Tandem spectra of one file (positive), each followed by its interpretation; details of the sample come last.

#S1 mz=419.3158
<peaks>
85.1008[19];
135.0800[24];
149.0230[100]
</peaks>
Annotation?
The ion is C26H43O4+. Class: Benzene and substituted derivatives. Confidence 0.99. tR 15.6 min.
Annotated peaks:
- m/z 85.1008 C6H13+
- m/z 135.0800 C9H11O+
- m/z 149.0230 C8H5O3+

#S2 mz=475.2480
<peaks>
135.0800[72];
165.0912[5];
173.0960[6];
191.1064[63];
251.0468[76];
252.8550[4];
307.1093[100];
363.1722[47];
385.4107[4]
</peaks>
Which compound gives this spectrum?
No confident match or formula. tR 15.6 min.

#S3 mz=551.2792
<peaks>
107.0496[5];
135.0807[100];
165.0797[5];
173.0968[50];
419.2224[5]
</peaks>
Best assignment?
Unassigned. tR 15.6 min.

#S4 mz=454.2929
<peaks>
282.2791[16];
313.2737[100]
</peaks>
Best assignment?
Fragments are those of a lysophosphatidylethanolamine. Mass fits LPE 16:0, C21H44NO7P, as [M+H]+. tR 15.6 min.
Annotated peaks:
- m/z 282.2791 C18H36NO+
- m/z 313.2737 C19H37O3+

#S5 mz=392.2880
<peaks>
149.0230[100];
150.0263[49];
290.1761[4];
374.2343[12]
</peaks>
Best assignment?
No annotation. tR 15.6 min.

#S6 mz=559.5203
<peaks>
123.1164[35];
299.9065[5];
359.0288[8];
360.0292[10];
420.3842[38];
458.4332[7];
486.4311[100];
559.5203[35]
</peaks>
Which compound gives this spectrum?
Unknown. tR 15.7 min.

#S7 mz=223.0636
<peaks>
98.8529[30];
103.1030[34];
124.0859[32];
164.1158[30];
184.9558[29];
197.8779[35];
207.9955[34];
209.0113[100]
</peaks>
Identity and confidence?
No confident match or formula. tR 16.1 min.

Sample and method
Organism or sample type: Sorghum bicolor
MS platform: Orbitrap Fusion
Study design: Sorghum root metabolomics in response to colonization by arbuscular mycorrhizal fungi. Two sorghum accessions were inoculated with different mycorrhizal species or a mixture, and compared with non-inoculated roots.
Sample: material: root; strain: accession PI29; method: HSS T3 reversed-phase LC, positive ESI, Orbitrap Fusion
Data set: Sorghum Root Metabolomics
Keywords: Sorghum, root, plant
